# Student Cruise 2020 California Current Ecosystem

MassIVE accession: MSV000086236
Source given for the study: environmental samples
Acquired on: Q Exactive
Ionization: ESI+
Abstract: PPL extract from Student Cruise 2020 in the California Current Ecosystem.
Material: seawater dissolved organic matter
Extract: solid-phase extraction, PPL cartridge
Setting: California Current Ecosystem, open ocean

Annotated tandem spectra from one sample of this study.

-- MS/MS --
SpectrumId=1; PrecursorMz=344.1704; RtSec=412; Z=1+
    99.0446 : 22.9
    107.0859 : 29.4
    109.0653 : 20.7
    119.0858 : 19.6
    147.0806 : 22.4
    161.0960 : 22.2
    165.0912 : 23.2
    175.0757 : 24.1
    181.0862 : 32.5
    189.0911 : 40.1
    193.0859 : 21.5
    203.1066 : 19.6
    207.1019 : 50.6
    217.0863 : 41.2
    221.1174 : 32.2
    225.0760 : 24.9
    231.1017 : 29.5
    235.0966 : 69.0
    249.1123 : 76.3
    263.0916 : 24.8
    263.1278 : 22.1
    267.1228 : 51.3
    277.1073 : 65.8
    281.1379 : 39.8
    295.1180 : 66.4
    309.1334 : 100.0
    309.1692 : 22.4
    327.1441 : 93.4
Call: C16H26NO7+; most likely C16H22O7 as [M+NH4]+. No structure assigned. (p = 0.98).
Fragment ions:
  99.0446: C5H7O2+
  107.0859: C8H11+
  109.0653: C7H9O+
  119.0858: C9H11+
  147.0806: C10H11O+
  161.0960: C11H13O+
  165.0912: C10H13O2+
  175.0757: C11H11O2+
  181.0862: C10H13O3+
  189.0911: C12H13O2+
  193.0859: C11H13O3+
  203.1066: C13H15O2+
  207.1019: C12H15O3+
  217.0863: C13H13O3+
  221.1174: C13H17O3+
  225.0760: C11H13O5+
  231.1017: C14H15O3+
  235.0966: C13H15O4+
  249.1123: C14H17O4+
  263.0916: C14H15O5+
  263.1278: C15H19O4+
  267.1228: C14H19O5+
  277.1073: C15H17O5+
  295.1180: C15H19O6+
  309.1334: C16H21O6+
  327.1441: C16H23O7+

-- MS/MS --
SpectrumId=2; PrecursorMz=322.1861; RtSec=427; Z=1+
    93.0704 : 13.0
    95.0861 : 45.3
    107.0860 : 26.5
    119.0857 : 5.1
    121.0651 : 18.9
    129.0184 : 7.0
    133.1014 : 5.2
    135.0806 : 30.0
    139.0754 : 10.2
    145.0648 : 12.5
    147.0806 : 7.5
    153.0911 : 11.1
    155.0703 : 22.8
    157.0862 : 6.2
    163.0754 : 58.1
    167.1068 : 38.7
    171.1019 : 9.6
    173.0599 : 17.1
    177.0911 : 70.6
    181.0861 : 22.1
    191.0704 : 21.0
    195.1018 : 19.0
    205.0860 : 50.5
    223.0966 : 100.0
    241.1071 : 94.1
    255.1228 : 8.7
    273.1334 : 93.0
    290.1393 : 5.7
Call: C14H28NO7+; most likely C14H24O7 as [M+NH4]+. No structure assigned. (p = 0.99).
Fragment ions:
  93.0704: C7H9+
  95.0861: C7H11+
  107.0860: C8H11+
  119.0857: C9H11+
  121.0651: C8H9O+
  129.0184: C5H5O4+
  133.1014: C10H13+
  135.0806: C9H11O+
  139.0754: C8H11O2+
  145.0648: C10H9O+
  147.0806: C10H11O+
  153.0911: C9H13O2+
  155.0703: C8H11O3+
  157.0862: C8H13O3+
  163.0754: C10H11O2+
  167.1068: C10H15O2+
  171.1019: C9H15O3+
  173.0599: C11H9O2+
  177.0911: C11H13O2+
  191.0704: C11H11O3+
  195.1018: C11H15O3+
  205.0860: C12H13O3+
  223.0966: C12H15O4+
  241.1071: C12H17O5+
  255.1228: C13H19O5+
  273.1334: C13H21O6+

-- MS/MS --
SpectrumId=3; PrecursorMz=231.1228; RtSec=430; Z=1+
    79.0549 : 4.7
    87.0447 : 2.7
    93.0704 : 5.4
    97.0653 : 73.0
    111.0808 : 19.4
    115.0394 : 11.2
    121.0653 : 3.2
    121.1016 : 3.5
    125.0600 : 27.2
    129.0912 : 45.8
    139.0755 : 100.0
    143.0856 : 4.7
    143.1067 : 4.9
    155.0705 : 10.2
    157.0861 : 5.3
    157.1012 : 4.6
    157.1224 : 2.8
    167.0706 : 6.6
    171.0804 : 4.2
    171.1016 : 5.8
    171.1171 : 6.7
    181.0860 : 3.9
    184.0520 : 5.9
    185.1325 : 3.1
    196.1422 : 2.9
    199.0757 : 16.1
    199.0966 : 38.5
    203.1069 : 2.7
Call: C11H19O5+; most likely C11H18O5 as [M+H]+. No structure assigned. (p = 0.96).
Fragment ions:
  79.0549: C6H7+
  93.0704: C7H9+
  97.0653: C6H9O+
  111.0808: C7H11O+
  115.0394: C5H7O3+
  125.0600: C7H9O2+
  129.0912: C7H13O2+
  139.0755: C8H11O2+
  143.1067: C8H15O2+
  155.0705: C8H11O3+
  157.0861: C8H13O3+
  167.0706: C9H11O3+
  171.1016: C9H15O3+
  199.0966: C10H15O4+

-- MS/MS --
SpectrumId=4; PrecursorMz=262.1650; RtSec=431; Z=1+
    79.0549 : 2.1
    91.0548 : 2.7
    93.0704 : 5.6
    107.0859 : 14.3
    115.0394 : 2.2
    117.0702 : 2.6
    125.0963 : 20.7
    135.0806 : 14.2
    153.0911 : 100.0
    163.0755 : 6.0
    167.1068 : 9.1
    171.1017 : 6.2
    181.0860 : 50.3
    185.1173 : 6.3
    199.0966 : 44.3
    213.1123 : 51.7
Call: C12H24NO5+; most likely C12H20O5 as [M+NH4]+. No structure assigned. (p = 0.99).
Fragment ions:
  93.0704: C7H9+
  107.0859: C8H11+
  125.0963: C8H13O+
  135.0806: C9H11O+
  153.0911: C9H13O2+
  163.0755: C10H11O2+
  167.1068: C10H15O2+
  171.1017: C9H15O3+
  181.0860: C10H13O3+
  185.1173: C10H17O3+
  199.0966: C10H15O4+
  213.1123: C11H17O4+
Possible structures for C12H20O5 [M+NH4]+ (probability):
  dimethyl 4-oxodecanedioate, COC(=O)CCCCCC(=O)CCC(=O)OC (42%)
  dimethyl 5-oxodecanedioate, COC(=O)CCCCC(=O)CCCC(=O)OC (4%)
  not listed (54%)

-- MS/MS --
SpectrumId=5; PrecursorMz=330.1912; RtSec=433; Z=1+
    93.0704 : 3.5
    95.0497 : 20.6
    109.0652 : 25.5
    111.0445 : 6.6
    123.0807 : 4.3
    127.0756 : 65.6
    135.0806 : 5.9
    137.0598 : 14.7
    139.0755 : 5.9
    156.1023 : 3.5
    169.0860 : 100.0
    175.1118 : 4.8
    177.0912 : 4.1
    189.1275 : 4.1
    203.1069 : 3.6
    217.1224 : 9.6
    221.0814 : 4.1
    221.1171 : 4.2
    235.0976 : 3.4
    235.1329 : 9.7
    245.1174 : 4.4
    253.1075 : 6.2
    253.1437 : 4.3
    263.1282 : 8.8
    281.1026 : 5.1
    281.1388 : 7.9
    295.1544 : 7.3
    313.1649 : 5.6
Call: C16H28NO6+; most likely C16H24O6 as [M+NH4]+. No structure assigned. (p = 0.96).
Fragment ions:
  95.0497: C6H7O+
  109.0652: C7H9O+
  111.0445: C6H7O2+
  123.0807: C8H11O+
  127.0756: C7H11O2+
  135.0806: C9H11O+
  137.0598: C8H9O2+
  139.0755: C8H11O2+
  169.0860: C9H13O3+
  175.1118: C12H15O+
  177.0912: C11H13O2+
  189.1275: C13H17O+
  217.1224: C14H17O2+
  221.1171: C13H17O3+
  235.1329: C14H19O3+
  245.1174: C15H17O3+
  253.1075: C13H17O5+
  253.1437: C14H21O4+
  263.1282: C15H19O4+
  281.1388: C15H21O5+
  295.1544: C16H23O5+
  313.1649: C16H25O6+

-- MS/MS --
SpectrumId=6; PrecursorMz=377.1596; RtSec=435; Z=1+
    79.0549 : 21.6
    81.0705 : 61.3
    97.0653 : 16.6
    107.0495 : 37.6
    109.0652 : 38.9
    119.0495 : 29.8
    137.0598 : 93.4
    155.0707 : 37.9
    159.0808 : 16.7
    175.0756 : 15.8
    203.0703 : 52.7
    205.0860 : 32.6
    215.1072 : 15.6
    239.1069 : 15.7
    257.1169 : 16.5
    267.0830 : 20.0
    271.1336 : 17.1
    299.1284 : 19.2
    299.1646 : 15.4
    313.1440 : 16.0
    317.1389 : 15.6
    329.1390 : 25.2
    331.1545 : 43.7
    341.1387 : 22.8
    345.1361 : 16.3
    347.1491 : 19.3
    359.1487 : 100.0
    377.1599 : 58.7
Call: Ion formula C20H25O7+; adduct and structure open. May be an in-source fragment. (p = 1.00).
Fragment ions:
  79.0549: C6H7+
  81.0705: C6H9+
  97.0653: C6H9O+
  107.0495: C7H7O+
  109.0652: C7H9O+
  119.0495: C8H7O+
  137.0598: C8H9O2+
  155.0707: C8H11O3+
  159.0808: C11H11O+
  175.0756: C11H11O2+
  203.0703: C12H11O3+
  205.0860: C12H13O3+
  215.1072: C14H15O2+
  239.1069: C16H15O2+
  271.1336: C17H19O3+
  299.1284: C18H19O4+
  299.1646: C19H23O3+
  313.1440: C19H21O4+
  317.1389: C18H21O5+
  329.1390: C19H21O5+
  331.1545: C19H23O5+
  341.1387: C20H21O5+
  347.1491: C19H23O6+
  359.1487: C20H23O6+
  377.1599: C20H25O7+ (precursor)

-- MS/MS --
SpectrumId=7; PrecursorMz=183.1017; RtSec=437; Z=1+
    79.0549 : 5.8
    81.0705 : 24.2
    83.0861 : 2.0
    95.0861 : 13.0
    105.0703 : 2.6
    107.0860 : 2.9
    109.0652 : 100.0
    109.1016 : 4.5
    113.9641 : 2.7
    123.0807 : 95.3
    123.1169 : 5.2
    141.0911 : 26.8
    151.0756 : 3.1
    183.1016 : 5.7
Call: Ion formula C10H15O3+; adduct and structure open. (p = 0.99).
Fragment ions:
  79.0549: C6H7+
  81.0705: C6H9+
  95.0861: C7H11+
  109.0652: C7H9O+
  109.1016: C8H13+
  123.0807: C8H11O+
  141.0911: C8H13O2+
  183.1016: C10H15O3+ (precursor)

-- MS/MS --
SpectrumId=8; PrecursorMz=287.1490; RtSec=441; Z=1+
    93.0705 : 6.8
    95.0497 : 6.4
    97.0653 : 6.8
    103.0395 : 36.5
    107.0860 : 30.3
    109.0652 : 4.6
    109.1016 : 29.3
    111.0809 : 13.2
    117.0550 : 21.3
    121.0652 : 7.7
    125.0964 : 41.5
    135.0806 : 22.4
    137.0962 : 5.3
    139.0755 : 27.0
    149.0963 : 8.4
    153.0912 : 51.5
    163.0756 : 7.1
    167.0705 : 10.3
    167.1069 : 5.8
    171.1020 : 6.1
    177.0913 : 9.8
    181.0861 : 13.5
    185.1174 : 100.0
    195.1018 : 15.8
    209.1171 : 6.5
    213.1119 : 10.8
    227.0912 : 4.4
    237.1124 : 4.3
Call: Ion formula C14H23O6+; adduct and structure open. (p = 0.99).
Fragment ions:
  93.0705: C7H9+
  95.0497: C6H7O+
  97.0653: C6H9O+
  103.0395: C4H7O3+
  107.0860: C8H11+
  109.0652: C7H9O+
  109.1016: C8H13+
  111.0809: C7H11O+
  117.0550: C5H9O3+
  121.0652: C8H9O+
  125.0964: C8H13O+
  135.0806: C9H11O+
  137.0962: C9H13O+
  139.0755: C8H11O2+
  149.0963: C10H13O+
  153.0912: C9H13O2+
  167.0705: C9H11O3+
  167.1069: C10H15O2+
  171.1020: C9H15O3+
  177.0913: C11H13O2+
  181.0861: C10H13O3+
  185.1174: C10H17O3+
  195.1018: C11H15O3+
  209.1171: C12H17O3+
  213.1119: C11H17O4+
  227.0912: C11H15O5+
  237.1124: C13H17O4+

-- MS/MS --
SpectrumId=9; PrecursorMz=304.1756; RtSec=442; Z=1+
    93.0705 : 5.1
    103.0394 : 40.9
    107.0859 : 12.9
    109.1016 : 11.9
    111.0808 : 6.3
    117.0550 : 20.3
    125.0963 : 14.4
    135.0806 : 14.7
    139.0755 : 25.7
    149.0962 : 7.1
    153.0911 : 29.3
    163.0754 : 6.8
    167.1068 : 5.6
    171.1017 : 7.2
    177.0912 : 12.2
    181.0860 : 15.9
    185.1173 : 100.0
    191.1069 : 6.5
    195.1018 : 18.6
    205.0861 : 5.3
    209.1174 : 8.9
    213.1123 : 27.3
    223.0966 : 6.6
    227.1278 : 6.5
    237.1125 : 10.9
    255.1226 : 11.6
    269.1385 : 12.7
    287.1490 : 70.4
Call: C14H26NO6+; most likely C14H22O6 as [M+NH4]+. No structure assigned. (p = 0.99).
Fragment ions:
  93.0705: C7H9+
  103.0394: C4H7O3+
  107.0859: C8H11+
  109.1016: C8H13+
  111.0808: C7H11O+
  117.0550: C5H9O3+
  125.0963: C8H13O+
  135.0806: C9H11O+
  139.0755: C8H11O2+
  149.0962: C10H13O+
  153.0911: C9H13O2+
  163.0754: C10H11O2+
  167.1068: C10H15O2+
  171.1017: C9H15O3+
  177.0912: C11H13O2+
  185.1173: C10H17O3+
  191.1069: C12H15O2+
  195.1018: C11H15O3+
  205.0861: C12H13O3+
  209.1174: C12H17O3+
  213.1123: C11H17O4+
  223.0966: C12H15O4+
  227.1278: C12H19O4+
  237.1125: C13H17O4+
  255.1226: C13H19O5+
  269.1385: C14H21O5+
  287.1490: C14H23O6+

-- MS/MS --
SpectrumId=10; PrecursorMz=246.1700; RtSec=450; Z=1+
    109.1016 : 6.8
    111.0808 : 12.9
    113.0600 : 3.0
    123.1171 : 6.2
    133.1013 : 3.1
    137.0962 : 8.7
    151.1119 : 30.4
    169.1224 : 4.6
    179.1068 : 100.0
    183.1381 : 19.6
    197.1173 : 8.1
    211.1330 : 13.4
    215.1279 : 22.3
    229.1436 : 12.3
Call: Ion formula C12H24NO4+; adduct and structure open. (p = 1.00).
Fragment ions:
  109.1016: C8H13+
  111.0808: C7H11O+
  123.1171: C9H15+
  137.0962: C9H13O+
  151.1119: C10H15O+
  169.1224: C10H17O2+
  179.1068: C11H15O2+
  183.1381: C11H19O2+
  197.1173: C11H17O3+
  211.1330: C12H19O3+
  215.1279: C11H19O4+
  229.1436: C12H21O4+

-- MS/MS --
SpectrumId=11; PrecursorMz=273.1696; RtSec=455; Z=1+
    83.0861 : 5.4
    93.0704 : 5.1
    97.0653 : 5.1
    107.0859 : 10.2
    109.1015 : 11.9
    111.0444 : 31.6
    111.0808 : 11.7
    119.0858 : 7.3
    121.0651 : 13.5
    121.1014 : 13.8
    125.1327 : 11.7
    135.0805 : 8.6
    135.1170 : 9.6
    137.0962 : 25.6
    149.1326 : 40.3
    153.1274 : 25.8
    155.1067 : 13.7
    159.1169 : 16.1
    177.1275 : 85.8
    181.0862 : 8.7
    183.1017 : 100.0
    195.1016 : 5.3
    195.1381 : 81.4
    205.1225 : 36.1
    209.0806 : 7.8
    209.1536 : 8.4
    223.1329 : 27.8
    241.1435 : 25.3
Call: C14H25O5+; most likely C14H24O5 as [M+H]+. No structure assigned. (p = 0.86).
Fragment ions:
  83.0861: C6H11+
  93.0704: C7H9+
  97.0653: C6H9O+
  107.0859: C8H11+
  109.1015: C8H13+
  111.0444: C6H7O2+
  111.0808: C7H11O+
  119.0858: C9H11+
  121.0651: C8H9O+
  121.1014: C9H13+
  125.1327: C9H17+
  135.0805: C9H11O+
  135.1170: C10H15+
  137.0962: C9H13O+
  149.1326: C11H17+
  153.1274: C10H17O+
  155.1067: C9H15O2+
  159.1169: C12H15+
  177.1275: C12H17O+
  183.1017: C10H15O3+
  195.1016: C11H15O3+
  195.1381: C12H19O2+
  205.1225: C13H17O2+
  209.1536: C13H21O2+
  223.1329: C13H19O3+
  241.1435: C13H21O4+

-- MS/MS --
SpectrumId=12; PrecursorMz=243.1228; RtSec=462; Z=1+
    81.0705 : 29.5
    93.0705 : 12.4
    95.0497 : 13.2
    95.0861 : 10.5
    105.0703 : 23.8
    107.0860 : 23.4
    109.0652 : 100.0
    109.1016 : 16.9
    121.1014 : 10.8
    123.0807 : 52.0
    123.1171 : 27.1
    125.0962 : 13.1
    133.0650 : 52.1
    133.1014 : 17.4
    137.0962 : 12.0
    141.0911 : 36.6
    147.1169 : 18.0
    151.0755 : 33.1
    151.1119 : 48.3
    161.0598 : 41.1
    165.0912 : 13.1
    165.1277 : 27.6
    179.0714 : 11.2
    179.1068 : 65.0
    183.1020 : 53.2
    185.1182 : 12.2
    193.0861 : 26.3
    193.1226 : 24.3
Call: Ion formula C12H19O5+; adduct and structure open. (p = 0.96).
Fragment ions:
  81.0705: C6H9+
  93.0705: C7H9+
  95.0497: C6H7O+
  95.0861: C7H11+
  105.0703: C8H9+
  107.0860: C8H11+
  109.0652: C7H9O+
  109.1016: C8H13+
  121.1014: C9H13+
  123.0807: C8H11O+
  123.1171: C9H15+
  125.0962: C8H13O+
  133.0650: C9H9O+
  133.1014: C10H13+
  137.0962: C9H13O+
  141.0911: C8H13O2+
  147.1169: C11H15+
  151.0755: C9H11O2+
  151.1119: C10H15O+
  161.0598: C10H9O2+
  165.0912: C10H13O2+
  165.1277: C11H17O+
  179.0714: C10H11O3+
  179.1068: C11H15O2+
  183.1020: C10H15O3+
  185.1182: C10H17O3+
  193.0861: C11H13O3+

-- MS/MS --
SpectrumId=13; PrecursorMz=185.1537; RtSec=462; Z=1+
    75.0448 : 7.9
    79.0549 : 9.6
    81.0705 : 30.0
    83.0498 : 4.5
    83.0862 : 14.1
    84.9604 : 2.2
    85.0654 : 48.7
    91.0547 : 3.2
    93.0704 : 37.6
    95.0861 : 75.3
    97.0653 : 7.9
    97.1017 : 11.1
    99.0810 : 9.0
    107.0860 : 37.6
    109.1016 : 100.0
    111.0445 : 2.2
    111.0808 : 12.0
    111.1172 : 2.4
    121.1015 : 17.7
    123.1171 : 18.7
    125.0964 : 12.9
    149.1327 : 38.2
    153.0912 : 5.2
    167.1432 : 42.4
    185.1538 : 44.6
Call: C11H21O2+; most likely C11H20O2 as [M+H]+. No structure assigned. (p = 0.89).
Fragment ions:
  75.0448: C3H7O2+
  79.0549: C6H7+
  81.0705: C6H9+
  83.0498: C5H7O+
  83.0862: C6H11+
  85.0654: C5H9O+
  93.0704: C7H9+
  95.0861: C7H11+
  97.0653: C6H9O+
  97.1017: C7H13+
  99.0810: C6H11O+
  107.0860: C8H11+
  109.1016: C8H13+
  111.0808: C7H11O+
  121.1015: C9H13+
  123.1171: C9H15+
  125.0964: C8H13O+
  149.1327: C11H17+
  167.1432: C11H19O+
  185.1538: C11H21O2+ (precursor)

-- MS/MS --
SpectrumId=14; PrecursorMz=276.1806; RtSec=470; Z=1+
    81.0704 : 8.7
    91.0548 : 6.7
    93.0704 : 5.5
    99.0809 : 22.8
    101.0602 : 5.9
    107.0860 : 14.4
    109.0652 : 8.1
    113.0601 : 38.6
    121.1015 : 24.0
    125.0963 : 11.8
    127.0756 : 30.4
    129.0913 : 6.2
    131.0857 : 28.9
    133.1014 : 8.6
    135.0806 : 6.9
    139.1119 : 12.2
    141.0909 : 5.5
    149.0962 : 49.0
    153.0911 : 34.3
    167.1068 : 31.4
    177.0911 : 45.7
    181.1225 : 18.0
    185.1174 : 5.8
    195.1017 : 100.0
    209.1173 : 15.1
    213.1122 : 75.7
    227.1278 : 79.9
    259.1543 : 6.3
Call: Ion formula C13H26NO5+; adduct and structure open. (p = 1.00).
Fragment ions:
  81.0704: C6H9+
  91.0548: C7H7+
  93.0704: C7H9+
  99.0809: C6H11O+
  101.0602: C5H9O2+
  107.0860: C8H11+
  109.0652: C7H9O+
  113.0601: C6H9O2+
  121.1015: C9H13+
  125.0963: C8H13O+
  127.0756: C7H11O2+
  129.0913: C7H13O2+
  131.0857: C10H11+
  133.1014: C10H13+
  135.0806: C9H11O+
  139.1119: C9H15O+
  141.0909: C8H13O2+
  149.0962: C10H13O+
  167.1068: C10H15O2+
  177.0911: C11H13O2+
  181.1225: C11H17O2+
  185.1174: C10H17O3+
  195.1017: C11H15O3+
  209.1173: C12H17O3+
  213.1122: C11H17O4+
  227.1278: C12H19O4+
  259.1543: C13H23O5+

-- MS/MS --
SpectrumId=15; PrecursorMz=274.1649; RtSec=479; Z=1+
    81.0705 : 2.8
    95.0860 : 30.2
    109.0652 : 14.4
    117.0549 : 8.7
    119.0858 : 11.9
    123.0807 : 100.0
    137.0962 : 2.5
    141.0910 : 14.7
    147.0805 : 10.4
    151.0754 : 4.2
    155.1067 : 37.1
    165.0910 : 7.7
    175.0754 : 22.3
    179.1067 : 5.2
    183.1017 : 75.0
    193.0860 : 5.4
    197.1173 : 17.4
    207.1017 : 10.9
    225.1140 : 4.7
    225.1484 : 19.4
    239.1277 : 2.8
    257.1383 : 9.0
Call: Ion formula C13H24NO5+; adduct and structure open. (p = 1.00).
Fragment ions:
  95.0860: C7H11+
  109.0652: C7H9O+
  117.0549: C5H9O3+
  119.0858: C9H11+
  123.0807: C8H11O+
  141.0910: C8H13O2+
  147.0805: C10H11O+
  155.1067: C9H15O2+
  165.0910: C10H13O2+
  175.0754: C11H11O2+
  179.1067: C11H15O2+
  183.1017: C10H15O3+
  193.0860: C11H13O3+
  197.1173: C11H17O3+
  207.1017: C12H15O3+
  257.1383: C13H21O5+

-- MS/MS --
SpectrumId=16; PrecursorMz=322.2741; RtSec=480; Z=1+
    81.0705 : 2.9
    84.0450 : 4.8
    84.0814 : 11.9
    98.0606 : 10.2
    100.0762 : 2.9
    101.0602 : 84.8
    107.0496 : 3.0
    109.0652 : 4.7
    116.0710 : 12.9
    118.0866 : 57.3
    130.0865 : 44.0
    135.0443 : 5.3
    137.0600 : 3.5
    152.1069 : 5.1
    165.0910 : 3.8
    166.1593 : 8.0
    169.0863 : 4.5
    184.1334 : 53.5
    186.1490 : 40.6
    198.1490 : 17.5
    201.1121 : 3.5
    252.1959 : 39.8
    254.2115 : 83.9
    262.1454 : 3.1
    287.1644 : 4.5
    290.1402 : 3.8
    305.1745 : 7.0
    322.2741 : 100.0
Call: C20H36NO2+; most likely C20H35NO2 as [M+H]+. No structure assigned. (p = 0.89).
Fragment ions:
  84.0450: C4H6NO+
  84.0814: C5H10N+
  98.0606: C5H8NO+
  101.0602: C5H9O2+
  109.0652: C7H9O+
  116.0710: C5H10NO2+
  118.0866: C5H12NO2+
  130.0865: C6H12NO2+
  135.0443: C8H7O2+
  137.0600: C8H9O2+
  152.1069: C9H14NO+
  165.0910: C10H13O2+
  166.1593: C11H20N+
  184.1334: C10H18NO2+
  186.1490: C10H20NO2+
  198.1490: C11H20NO2+
  252.1959: C15H26NO2+
  254.2115: C15H28NO2+
  322.2741: C20H36NO2+ (precursor)

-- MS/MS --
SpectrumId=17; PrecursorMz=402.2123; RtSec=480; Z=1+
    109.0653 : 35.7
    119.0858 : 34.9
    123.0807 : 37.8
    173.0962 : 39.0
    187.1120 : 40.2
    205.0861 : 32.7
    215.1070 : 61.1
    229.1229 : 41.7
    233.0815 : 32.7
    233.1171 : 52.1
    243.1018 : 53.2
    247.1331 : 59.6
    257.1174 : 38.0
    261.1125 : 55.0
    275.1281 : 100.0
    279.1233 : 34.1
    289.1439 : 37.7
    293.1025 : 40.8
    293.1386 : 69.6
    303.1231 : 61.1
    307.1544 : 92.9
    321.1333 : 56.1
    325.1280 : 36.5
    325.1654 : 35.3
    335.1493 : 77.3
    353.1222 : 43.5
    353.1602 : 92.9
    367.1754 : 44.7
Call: Ion formula C19H32NO8+; adduct and structure open. (p = 0.98).
Fragment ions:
  109.0653: C7H9O+
  119.0858: C9H11+
  123.0807: C8H11O+
  173.0962: C12H13O+
  187.1120: C13H15O+
  205.0861: C12H13O3+
  215.1070: C14H15O2+
  257.1174: C16H17O3+
  275.1281: C16H19O4+
  289.1439: C17H21O4+
  293.1386: C16H21O5+
  303.1231: C17H19O5+
  307.1544: C17H23O5+
  321.1333: C17H21O6+
  325.1654: C17H25O6+
  335.1493: C18H23O6+
  353.1602: C18H25O7+
  367.1754: C19H27O7+

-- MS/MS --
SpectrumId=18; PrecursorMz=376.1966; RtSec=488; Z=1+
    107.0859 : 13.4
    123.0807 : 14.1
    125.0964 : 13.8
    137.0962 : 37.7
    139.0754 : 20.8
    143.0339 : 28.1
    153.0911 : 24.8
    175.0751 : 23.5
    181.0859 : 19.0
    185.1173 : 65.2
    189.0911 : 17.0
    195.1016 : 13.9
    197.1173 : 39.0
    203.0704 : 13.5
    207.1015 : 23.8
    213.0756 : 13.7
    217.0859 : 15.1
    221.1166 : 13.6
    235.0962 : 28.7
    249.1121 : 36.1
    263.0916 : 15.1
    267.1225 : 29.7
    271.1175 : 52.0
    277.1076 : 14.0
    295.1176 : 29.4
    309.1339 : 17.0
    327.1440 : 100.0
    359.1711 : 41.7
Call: C17H30NO8+; most likely C17H26O8 as [M+NH4]+. No structure assigned. (p = 0.96).
Fragment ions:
  107.0859: C8H11+
  123.0807: C8H11O+
  125.0964: C8H13O+
  137.0962: C9H13O+
  139.0754: C8H11O2+
  143.0339: C6H7O4+
  153.0911: C9H13O2+
  175.0751: C11H11O2+
  181.0859: C10H13O3+
  185.1173: C10H17O3+
  189.0911: C12H13O2+
  195.1016: C11H15O3+
  197.1173: C11H17O3+
  203.0704: C12H11O3+
  213.0756: C10H13O5+
  249.1121: C14H17O4+
  263.0916: C14H15O5+
  267.1225: C14H19O5+
  271.1175: C13H19O6+
  277.1076: C15H17O5+
  295.1176: C15H19O6+
  309.1339: C16H21O6+
  327.1440: C16H23O7+
  359.1711: C17H27O8+

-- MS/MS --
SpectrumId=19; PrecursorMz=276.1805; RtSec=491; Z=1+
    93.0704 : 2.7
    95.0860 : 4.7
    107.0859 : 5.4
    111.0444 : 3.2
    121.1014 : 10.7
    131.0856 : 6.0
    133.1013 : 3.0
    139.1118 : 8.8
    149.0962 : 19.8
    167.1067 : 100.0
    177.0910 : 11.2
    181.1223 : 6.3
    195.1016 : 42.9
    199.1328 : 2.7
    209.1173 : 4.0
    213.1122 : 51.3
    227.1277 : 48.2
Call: Ion formula C13H26NO5+; adduct and structure open. (p = 1.00).
Fragment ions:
  95.0860: C7H11+
  107.0859: C8H11+
  121.1014: C9H13+
  131.0856: C10H11+
  139.1118: C9H15O+
  149.0962: C10H13O+
  167.1067: C10H15O2+
  177.0910: C11H13O2+
  181.1223: C11H17O2+
  195.1016: C11H15O3+
  213.1122: C11H17O4+
  227.1277: C12H19O4+

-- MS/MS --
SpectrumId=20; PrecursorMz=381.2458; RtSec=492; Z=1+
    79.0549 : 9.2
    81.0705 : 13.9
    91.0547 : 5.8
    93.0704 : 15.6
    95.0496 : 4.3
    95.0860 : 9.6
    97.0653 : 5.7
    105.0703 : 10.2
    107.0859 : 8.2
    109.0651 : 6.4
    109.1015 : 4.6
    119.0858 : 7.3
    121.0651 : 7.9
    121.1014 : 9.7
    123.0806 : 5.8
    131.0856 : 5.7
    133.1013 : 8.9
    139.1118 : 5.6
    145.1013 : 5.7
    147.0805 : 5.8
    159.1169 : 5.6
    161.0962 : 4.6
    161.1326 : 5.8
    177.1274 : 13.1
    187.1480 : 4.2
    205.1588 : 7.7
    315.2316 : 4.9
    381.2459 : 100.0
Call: Precursor ion composition C22H37O3S+; no structure assigned.
Fragment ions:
  79.0549: C6H7+
  81.0705: C6H9+
  91.0547: C7H7+
  93.0704: C7H9+
  95.0496: C6H7O+
  95.0860: C7H11+
  97.0653: C6H9O+
  105.0703: C8H9+
  107.0859: C8H11+
  109.0651: C7H9O+
  109.1015: C8H13+
  119.0858: C9H11+
  121.0651: C8H9O+
  121.1014: C9H13+
  123.0806: C8H11O+
  131.0856: C10H11+
  133.1013: C10H13+
  139.1118: C9H15O+
  145.1013: C11H13+
  147.0805: C10H11O+
  159.1169: C12H15+
  161.0962: C11H13O+
  161.1326: C12H17+
  177.1274: C12H17O+
  187.1480: C14H19+
  205.1588: C14H21O+
  381.2459: C22H37O3S+ (precursor)

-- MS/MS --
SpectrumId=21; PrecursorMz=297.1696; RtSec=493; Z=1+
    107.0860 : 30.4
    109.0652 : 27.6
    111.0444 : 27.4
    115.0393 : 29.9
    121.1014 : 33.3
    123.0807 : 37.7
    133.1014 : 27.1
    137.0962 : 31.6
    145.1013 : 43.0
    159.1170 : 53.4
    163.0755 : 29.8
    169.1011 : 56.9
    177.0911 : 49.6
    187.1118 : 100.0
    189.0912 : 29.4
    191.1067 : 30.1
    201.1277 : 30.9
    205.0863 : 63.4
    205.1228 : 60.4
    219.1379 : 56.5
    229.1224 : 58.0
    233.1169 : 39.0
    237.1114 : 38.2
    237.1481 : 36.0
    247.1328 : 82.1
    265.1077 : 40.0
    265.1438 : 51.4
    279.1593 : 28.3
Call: C16H25O5+; most likely C16H24O5 as [M+H]+. No structure assigned. (p = 0.89).
Fragment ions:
  107.0860: C8H11+
  109.0652: C7H9O+
  111.0444: C6H7O2+
  115.0393: C5H7O3+
  121.1014: C9H13+
  123.0807: C8H11O+
  133.1014: C10H13+
  137.0962: C9H13O+
  145.1013: C11H13+
  159.1170: C12H15+
  163.0755: C10H11O2+
  169.1011: C13H13+
  177.0911: C11H13O2+
  187.1118: C13H15O+
  191.1067: C12H15O2+
  201.1277: C14H17O+
  205.1228: C13H17O2+
  219.1379: C14H19O2+
  229.1224: C15H17O2+
  233.1169: C14H17O3+
  247.1328: C15H19O3+
  265.1438: C15H21O4+
  279.1593: C16H23O4+

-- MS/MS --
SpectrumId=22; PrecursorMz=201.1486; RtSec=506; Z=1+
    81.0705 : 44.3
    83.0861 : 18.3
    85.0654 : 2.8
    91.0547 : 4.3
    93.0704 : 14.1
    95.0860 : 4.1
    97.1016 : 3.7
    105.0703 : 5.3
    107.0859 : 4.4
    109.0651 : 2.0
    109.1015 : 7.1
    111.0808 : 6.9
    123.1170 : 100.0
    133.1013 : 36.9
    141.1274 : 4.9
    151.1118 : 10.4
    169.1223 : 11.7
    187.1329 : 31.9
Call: Ion formula C11H21O3+; adduct and structure open. (p = 1.00).
Fragment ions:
  81.0705: C6H9+
  83.0861: C6H11+
  91.0547: C7H7+
  93.0704: C7H9+
  95.0860: C7H11+
  105.0703: C8H9+
  107.0859: C8H11+
  109.1015: C8H13+
  111.0808: C7H11O+
  123.1170: C9H15+
  133.1013: C10H13+
  141.1274: C9H17O+
  151.1118: C10H15O+
  169.1223: C10H17O2+
  187.1329: C10H19O3+
